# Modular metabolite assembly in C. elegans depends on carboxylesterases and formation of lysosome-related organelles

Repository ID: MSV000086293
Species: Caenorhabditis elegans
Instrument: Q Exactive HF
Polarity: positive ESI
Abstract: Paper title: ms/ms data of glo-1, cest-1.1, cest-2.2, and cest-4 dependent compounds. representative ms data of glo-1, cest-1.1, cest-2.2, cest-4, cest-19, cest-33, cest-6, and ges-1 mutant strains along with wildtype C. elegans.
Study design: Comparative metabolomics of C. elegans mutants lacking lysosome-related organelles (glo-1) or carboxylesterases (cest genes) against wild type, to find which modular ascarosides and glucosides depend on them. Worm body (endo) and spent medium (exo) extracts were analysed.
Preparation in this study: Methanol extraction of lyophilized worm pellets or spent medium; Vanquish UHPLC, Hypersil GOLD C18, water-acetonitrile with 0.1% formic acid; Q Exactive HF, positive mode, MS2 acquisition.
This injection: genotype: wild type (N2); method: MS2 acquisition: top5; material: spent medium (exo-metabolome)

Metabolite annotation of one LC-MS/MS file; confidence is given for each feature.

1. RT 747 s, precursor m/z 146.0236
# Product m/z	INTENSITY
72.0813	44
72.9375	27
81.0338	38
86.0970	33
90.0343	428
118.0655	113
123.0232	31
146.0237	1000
Composition C8H4NO2+; not identified further.
Possible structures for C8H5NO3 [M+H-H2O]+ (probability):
  2H-3,1-Benzoxazine-2,4(1H)-dione, O=c1[nH]c2ccccc2c(=O)o1 (0.30)
  2-cyanatobenzoic acid, N#COc1ccccc1C(=O)O (0.05)
  2-isocyanatobenzoic acid, O=C=Nc1ccccc1C(=O)O (0.04)
  other (0.61)
Peaks:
  90.0343: C6H4N+
  146.0237: C8H4NO2+ precursor

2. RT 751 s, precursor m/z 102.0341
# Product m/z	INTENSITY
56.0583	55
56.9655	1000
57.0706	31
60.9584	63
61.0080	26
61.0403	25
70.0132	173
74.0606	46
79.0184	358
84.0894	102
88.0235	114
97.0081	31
Not annotated.

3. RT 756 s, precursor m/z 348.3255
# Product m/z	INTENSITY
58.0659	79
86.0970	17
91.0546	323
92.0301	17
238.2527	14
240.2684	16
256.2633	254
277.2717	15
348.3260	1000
Likely formula C23H42NO ([M]+, ion C23H42NO+).
Possible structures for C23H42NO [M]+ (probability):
  C[N+](C)(CCCCCCCCCCCCCCO)Cc1ccccc1 (in silico) (0.18)
  other (0.82)
Peaks:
  58.0659: C3H8N+
  86.0970: C5H12N+
  91.0546: C7H7+
  238.2527: C16H32N+
  240.2684: C16H34N+
  256.2633: C16H34NO+
  348.3260: C23H42NO+ precursor

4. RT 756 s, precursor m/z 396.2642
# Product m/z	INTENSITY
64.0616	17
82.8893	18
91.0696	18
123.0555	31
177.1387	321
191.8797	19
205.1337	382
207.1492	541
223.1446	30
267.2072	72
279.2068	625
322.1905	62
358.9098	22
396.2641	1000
Tentative composition C24H34N3O2+.
Peaks:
  123.0555: C6H7N2O+
  177.1387: C11H17N2+
  205.1337: C12H17N2O+
  207.1492: C12H19N2O+
  223.1446: C12H19N2O2+
  267.2072: C15H27N2O2+
  279.2068: C16H27N2O2+
  396.2641: C24H34N3O2+ precursor

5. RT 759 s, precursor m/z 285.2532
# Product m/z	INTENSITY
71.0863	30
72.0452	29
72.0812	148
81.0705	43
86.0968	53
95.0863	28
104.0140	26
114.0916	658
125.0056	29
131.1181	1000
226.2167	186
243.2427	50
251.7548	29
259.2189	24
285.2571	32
Likely formula C16H32N2O2 ([M+H]+, ion C16H33N2O2+).
Possible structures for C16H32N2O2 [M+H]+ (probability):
  CCCCCCCCCC(=O)NCCCCNC(C)=O (in silico) (0.21)
  other (0.79)
Peaks:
  72.0812: C4H10N+
  81.0705: C6H9+
  86.0968: C5H12N+
  114.0916: C6H12NO+
  131.1181: C6H15N2O+
  226.2167: C14H28NO+
  285.2571: C16H33N2O2+ precursor

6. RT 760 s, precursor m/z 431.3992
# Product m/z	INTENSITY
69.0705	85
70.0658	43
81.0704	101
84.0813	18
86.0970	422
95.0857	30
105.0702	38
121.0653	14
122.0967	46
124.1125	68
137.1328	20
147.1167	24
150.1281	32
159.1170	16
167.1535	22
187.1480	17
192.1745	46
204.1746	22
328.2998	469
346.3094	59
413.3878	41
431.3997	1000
Composition C28H51N2O+; not identified further.
Peaks:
  69.0705: C5H9+
  70.0658: C4H8N+
  81.0704: C6H9+
  86.0970: C5H12N+
  95.0857: C7H11+
  105.0702: C8H9+
  122.0967: C8H12N+
  124.1125: C8H14N+
  137.1328: C10H17+
  147.1167: C11H15+
  150.1281: C10H16N+
  192.1745: C13H22N+
  204.1746: C14H22N+
  328.2998: C23H38N+
  431.3997: C28H51N2O+ precursor

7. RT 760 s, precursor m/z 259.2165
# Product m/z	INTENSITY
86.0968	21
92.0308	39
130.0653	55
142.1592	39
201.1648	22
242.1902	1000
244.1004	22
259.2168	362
Likely formula C17H26N2 ([M+H]+, ion C17H27N2+).
Peaks:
  130.0653: C9H8N+
  242.1902: C17H24N+
  259.2168: C17H27N2+ precursor

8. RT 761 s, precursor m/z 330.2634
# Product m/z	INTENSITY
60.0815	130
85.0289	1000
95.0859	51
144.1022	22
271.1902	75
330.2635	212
acylcarnitine; CAR 11:0; C18H35NO4; [M+H]+.
Peaks:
  60.0815: C3H10N+
  85.0289: C4H5O2+
  95.0859: C7H11+
  330.2635: C18H36NO4+ precursor

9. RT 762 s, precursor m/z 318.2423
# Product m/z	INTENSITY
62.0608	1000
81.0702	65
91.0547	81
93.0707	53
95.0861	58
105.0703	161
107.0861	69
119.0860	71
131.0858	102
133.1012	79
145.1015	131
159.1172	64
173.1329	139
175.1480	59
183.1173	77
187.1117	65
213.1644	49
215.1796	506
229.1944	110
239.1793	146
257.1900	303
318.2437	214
[M+H]+ of NAE 18:5, C20H31NO2 (rule-based lipid annotation).
Peaks:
  62.0608: C2H8NO+
  81.0702: C6H9+
  91.0547: C7H7+
  93.0707: C7H9+
  95.0861: C7H11+
  105.0703: C8H9+
  107.0861: C8H11+
  119.0860: C9H11+
  131.0858: C10H11+
  133.1012: C10H13+
  145.1015: C11H13+
  159.1172: C12H15+
  173.1329: C13H17+
  175.1480: C13H19+
  187.1117: C13H15O+
  213.1644: C16H21+
  215.1796: C16H23+
  239.1793: C18H23+
  257.1900: C18H25O+
  318.2437: C20H32NO2+ precursor

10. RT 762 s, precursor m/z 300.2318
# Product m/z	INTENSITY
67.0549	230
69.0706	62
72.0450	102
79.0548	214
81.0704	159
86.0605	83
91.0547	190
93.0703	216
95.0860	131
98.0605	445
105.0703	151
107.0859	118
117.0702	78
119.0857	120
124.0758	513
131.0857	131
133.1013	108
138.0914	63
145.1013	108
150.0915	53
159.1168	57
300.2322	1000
Composition C20H30NO+; not identified further.
Peaks:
  67.0549: C5H7+
  69.0706: C5H9+
  72.0450: C3H6NO+
  79.0548: C6H7+
  81.0704: C6H9+
  86.0605: C4H8NO+
  91.0547: C7H7+
  93.0703: C7H9+
  95.0860: C7H11+
  98.0605: C5H8NO+
  105.0703: C8H9+
  107.0859: C8H11+
  117.0702: C9H9+
  119.0857: C9H11+
  124.0758: C7H10NO+
  131.0857: C10H11+
  133.1013: C10H13+
  138.0914: C8H12NO+
  145.1013: C11H13+
  150.0915: C9H12NO+
  159.1168: C12H15+
  300.2322: C20H30NO+ precursor

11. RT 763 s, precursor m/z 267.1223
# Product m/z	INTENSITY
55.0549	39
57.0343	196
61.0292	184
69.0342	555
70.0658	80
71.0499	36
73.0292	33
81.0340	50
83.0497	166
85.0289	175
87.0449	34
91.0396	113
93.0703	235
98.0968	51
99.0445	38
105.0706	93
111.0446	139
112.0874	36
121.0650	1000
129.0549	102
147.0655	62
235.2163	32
Composition C14H19O5+; not identified further.
Possible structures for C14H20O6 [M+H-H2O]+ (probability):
  Cc1ccc(C2OC(CO)C(O)C(C(O)CO)O2)cc1 (0.05)
  Cc1ccc(C2OCC(O)C(C(O)C(O)CO)O2)cc1 (0.05)
  other (0.90)
Peaks:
  57.0343: C3H5O+
  61.0292: C2H5O2+
  69.0342: C4H5O+
  81.0340: C5H5O+
  83.0497: C5H7O+
  85.0289: C4H5O2+
  91.0396: C3H7O3+
  93.0703: C7H9+
  105.0706: C8H9+
  111.0446: C6H7O2+
  121.0650: C8H9O+
  129.0549: C6H9O3+
  147.0655: C6H11O4+

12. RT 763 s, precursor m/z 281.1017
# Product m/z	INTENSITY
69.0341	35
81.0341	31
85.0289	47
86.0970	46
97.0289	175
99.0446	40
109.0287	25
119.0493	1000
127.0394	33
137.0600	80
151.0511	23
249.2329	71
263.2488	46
Composition C14H17O6+; not identified further.
Peaks:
  85.0289: C4H5O2+
  97.0289: C5H5O2+
  99.0446: C5H7O2+
  119.0493: C8H7O+
  137.0600: C8H9O2+

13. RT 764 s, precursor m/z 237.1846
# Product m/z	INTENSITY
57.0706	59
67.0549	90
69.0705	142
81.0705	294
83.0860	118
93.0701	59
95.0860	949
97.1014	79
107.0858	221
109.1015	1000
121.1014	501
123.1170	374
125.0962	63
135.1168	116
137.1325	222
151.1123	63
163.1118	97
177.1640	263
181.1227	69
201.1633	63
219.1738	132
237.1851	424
Composition C15H25O2+; not identified further.
Peaks:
  57.0706: C4H9+
  67.0549: C5H7+
  69.0705: C5H9+
  81.0705: C6H9+
  83.0860: C6H11+
  93.0701: C7H9+
  95.0860: C7H11+
  97.1014: C7H13+
  107.0858: C8H11+
  109.1015: C8H13+
  121.1014: C9H13+
  123.1170: C9H15+
  125.0962: C8H13O+
  135.1168: C10H15+
  137.1325: C10H17+
  151.1123: C10H15O+
  163.1118: C11H15O+
  177.1640: C13H21+
  181.1227: C11H17O2+
  237.1851: C15H25O2+ precursor

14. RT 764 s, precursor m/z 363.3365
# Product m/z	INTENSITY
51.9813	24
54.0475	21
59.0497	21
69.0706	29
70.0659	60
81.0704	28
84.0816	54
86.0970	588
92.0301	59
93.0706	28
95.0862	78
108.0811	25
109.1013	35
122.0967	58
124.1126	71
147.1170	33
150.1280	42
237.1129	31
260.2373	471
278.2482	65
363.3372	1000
Composition C23H43N2O+; not identified further.
Peaks:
  69.0706: C5H9+
  70.0659: C4H8N+
  81.0704: C6H9+
  84.0816: C5H10N+
  86.0970: C5H12N+
  93.0706: C7H9+
  95.0862: C7H11+
  108.0811: C7H10N+
  109.1013: C8H13+
  122.0967: C8H12N+
  124.1126: C8H14N+
  147.1170: C11H15+
  150.1280: C10H16N+
  260.2373: C18H30N+
  278.2482: C18H32NO+
  363.3372: C23H43N2O+ precursor

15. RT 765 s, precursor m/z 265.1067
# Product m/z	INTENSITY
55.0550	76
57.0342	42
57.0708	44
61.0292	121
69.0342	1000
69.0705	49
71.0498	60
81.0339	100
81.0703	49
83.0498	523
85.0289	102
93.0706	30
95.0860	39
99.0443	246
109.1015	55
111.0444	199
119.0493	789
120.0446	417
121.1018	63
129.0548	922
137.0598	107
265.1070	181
Composition C14H17O5+; not identified further.
Peaks:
  55.0550: C4H7+
  57.0342: C3H5O+
  57.0708: C4H9+
  61.0292: C2H5O2+
  69.0342: C4H5O+
  69.0705: C5H9+
  71.0498: C4H7O+
  81.0339: C5H5O+
  81.0703: C6H9+
  83.0498: C5H7O+
  85.0289: C4H5O2+
  99.0443: C5H7O2+
  109.1015: C8H13+
  111.0444: C6H7O2+
  119.0493: C8H7O+
  121.1018: C9H13+
  129.0548: C6H9O3+
  137.0598: C8H9O2+
  265.1070: C14H17O5+ precursor

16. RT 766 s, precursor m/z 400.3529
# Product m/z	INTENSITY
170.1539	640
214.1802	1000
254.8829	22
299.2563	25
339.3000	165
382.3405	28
Likely formula C22H45N3O3 ([M+H]+, ion C22H46N3O3+). Class: Fatty Acyls.
Possible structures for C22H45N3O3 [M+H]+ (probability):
  CCCCCCCC(=O)NCCN(CCO)CCNC(=O)CCCCCCC (0.21)
  CCCCCCCC(=O)NCCNCCN(CCO)C(=O)CCCCCCC (in silico) (0.03)
  other (0.76)
Peaks:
  170.1539: C10H20NO+
  214.1802: C12H24NO2+

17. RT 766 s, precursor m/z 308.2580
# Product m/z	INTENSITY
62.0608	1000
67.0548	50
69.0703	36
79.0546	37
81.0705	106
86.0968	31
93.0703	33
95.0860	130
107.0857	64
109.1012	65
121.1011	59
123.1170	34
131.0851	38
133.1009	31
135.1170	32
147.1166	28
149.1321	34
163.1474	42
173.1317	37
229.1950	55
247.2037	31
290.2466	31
NAE 17:3, C19H33NO2, [M+H]+; N-acylethanolamine by its class-specific fragments.
Peaks:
  62.0608: C2H8NO+
  67.0548: C5H7+
  81.0705: C6H9+
  95.0860: C7H11+
  107.0857: C8H11+
  109.1012: C8H13+
  121.1011: C9H13+
  229.1950: C17H25+

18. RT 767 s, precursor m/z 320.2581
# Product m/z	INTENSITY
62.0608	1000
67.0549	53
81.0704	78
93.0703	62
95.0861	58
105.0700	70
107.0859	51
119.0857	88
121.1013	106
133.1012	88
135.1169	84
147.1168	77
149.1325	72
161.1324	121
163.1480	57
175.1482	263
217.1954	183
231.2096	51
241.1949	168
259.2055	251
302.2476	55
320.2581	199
Level 3: NAE 18:4 | C20H33NO2 | [M+H]+.
Peaks:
  62.0608: C2H8NO+
  67.0549: C5H7+
  81.0704: C6H9+
  93.0703: C7H9+
  95.0861: C7H11+
  105.0700: C8H9+
  107.0859: C8H11+
  119.0857: C9H11+
  121.1013: C9H13+
  133.1012: C10H13+
  135.1169: C10H15+
  147.1168: C11H15+
  149.1325: C11H17+
  161.1324: C12H17+
  163.1480: C12H19+
  175.1482: C13H19+
  217.1954: C16H25+
  241.1949: C18H25+
  259.2055: C18H27O+
  320.2581: C20H34NO2+ precursor

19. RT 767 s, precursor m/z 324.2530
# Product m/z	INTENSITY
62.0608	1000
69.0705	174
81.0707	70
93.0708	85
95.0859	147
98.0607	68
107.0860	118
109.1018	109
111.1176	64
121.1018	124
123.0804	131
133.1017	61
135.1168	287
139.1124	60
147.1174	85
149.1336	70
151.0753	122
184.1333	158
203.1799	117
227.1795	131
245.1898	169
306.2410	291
Composition C19H34NO3+; not identified further.
Peaks:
  62.0608: C2H8NO+
  69.0705: C5H9+
  81.0707: C6H9+
  93.0708: C7H9+
  95.0859: C7H11+
  98.0607: C5H8NO+
  107.0860: C8H11+
  109.1018: C8H13+
  111.1176: C8H15+
  121.1018: C9H13+
  123.0804: C8H11O+
  133.1017: C10H13+
  135.1168: C10H15+
  139.1124: C9H15O+
  147.1174: C11H15+
  149.1336: C11H17+
  151.0753: C9H11O2+
  184.1333: C10H18NO2+
  203.1799: C15H23+
  227.1795: C17H23+
  245.1898: C17H25O+

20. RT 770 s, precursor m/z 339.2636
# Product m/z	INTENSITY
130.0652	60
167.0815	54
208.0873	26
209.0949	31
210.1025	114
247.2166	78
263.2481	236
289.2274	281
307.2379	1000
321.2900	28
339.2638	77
Tentative composition C19H35N2O3+.
Peaks:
  130.0652: C9H8N+
  167.0815: C8H11N2O2+
  263.2481: C17H31N2+
  289.2274: C18H29N2O+
  307.2379: C18H31N2O2+
  339.2638: C19H35N2O3+ precursor

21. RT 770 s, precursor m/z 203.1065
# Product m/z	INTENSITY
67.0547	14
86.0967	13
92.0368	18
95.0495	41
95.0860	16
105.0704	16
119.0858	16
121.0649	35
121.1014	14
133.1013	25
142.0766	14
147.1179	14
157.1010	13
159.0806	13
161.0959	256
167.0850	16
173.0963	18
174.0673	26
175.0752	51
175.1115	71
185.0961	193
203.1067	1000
Composition C13H15O2+; not identified further.
Peaks:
  67.0547: C5H7+
  95.0495: C6H7O+
  95.0860: C7H11+
  105.0704: C8H9+
  119.0858: C9H11+
  121.0649: C8H9O+
  121.1014: C9H13+
  133.1013: C10H13+
  147.1179: C11H15+
  157.1010: C12H13+
  159.0806: C11H11O+
  161.0959: C11H13O+
  173.0963: C12H13O+
  174.0673: C11H10O2+•
  175.0752: C11H11O2+
  175.1115: C12H15O+
  185.0961: C13H13O+
  203.1067: C13H15O2+ precursor

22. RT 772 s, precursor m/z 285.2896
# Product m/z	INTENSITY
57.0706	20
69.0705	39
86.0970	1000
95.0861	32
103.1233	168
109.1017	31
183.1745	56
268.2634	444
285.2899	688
Likely formula C17H36N2O ([M+H]+, ion C17H37N2O+). Class: Fatty Acyls.
Possible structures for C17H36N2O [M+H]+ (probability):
  N-(5-aminopentyl)dodecanamide, CCCCCCCCCCCC(=O)NCCCCCN (in silico) (0.09)
  7-amino-N-decylheptanamide, CCCCCCCCCCNC(=O)CCCCCCN (0.05)
  N-(6-aminohexyl)undecanamide, CCCCCCCCCCC(=O)NCCCCCCN (0.03)
  other (0.83)
Peaks:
  86.0970: C5H12N+
  103.1233: C5H15N2+
  183.1745: C12H23O+
  268.2634: C17H34NO+
  285.2899: C17H37N2O+ precursor

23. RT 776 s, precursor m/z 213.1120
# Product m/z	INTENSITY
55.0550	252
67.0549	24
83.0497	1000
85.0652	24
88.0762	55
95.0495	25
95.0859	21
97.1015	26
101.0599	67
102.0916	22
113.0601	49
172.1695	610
Composition C11H17O4+; not identified further.
Possible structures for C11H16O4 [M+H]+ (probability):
  CC=C(C)C(=O)OC1C(=O)OCC1(C)C (in silico) (0.12)
  [(3R)-4,4-dimethyl-2-oxooxolan-3-yl] (E)-pent-2-enoate, CCC=CC(=O)OC1C(=O)OCC1(C)C (0.05)
  other (0.83)
Peaks:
  55.0550: C4H7+
  83.0497: C5H7O+
  101.0599: C5H9O2+
  113.0601: C6H9O2+

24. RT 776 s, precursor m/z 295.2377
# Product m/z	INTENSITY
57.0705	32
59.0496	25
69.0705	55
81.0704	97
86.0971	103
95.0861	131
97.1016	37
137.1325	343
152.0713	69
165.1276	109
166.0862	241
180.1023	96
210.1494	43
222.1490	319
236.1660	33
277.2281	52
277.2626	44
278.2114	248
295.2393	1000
Composition C17H31N2O2+; not identified further.
Peaks:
  57.0705: C4H9+
  59.0496: C3H7O+
  69.0705: C5H9+
  81.0704: C6H9+
  86.0971: C5H12N+
  95.0861: C7H11+
  97.1016: C7H13+
  137.1325: C10H17+
  152.0713: C8H10NO2+
  165.1276: C11H17O+
  166.0862: C9H12NO2+
  180.1023: C10H14NO2+
  210.1494: C12H20NO2+
  222.1490: C13H20NO2+
  236.1660: C14H22NO2+
  277.2281: C17H29N2O+
  278.2114: C17H28NO2+
  295.2393: C17H31N2O2+ precursor

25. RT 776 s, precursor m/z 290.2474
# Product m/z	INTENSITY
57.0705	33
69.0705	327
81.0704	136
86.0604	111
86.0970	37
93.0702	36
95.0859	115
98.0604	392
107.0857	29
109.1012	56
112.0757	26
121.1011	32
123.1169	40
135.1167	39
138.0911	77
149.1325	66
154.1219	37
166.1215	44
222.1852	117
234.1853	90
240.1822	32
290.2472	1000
Composition C19H32NO+; not identified further. Class: Prenol lipids.
Possible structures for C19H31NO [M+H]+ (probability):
  CC(C)=CCCC(C)=CCCC(C)=CCN1CCCC1=O (0.17)
  other (0.83)
Peaks:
  57.0705: C4H9+
  69.0705: C5H9+
  81.0704: C6H9+
  86.0604: C4H8NO+
  86.0970: C5H12N+
  93.0702: C7H9+
  95.0859: C7H11+
  98.0604: C5H8NO+
  107.0857: C8H11+
  109.1012: C8H13+
  112.0757: C6H10NO+
  121.1011: C9H13+
  123.1169: C9H15+
  135.1167: C10H15+
  138.0911: C8H12NO+
  149.1325: C11H17+
  222.1852: C14H24NO+
  234.1853: C15H24NO+
  290.2472: C19H32NO+ precursor
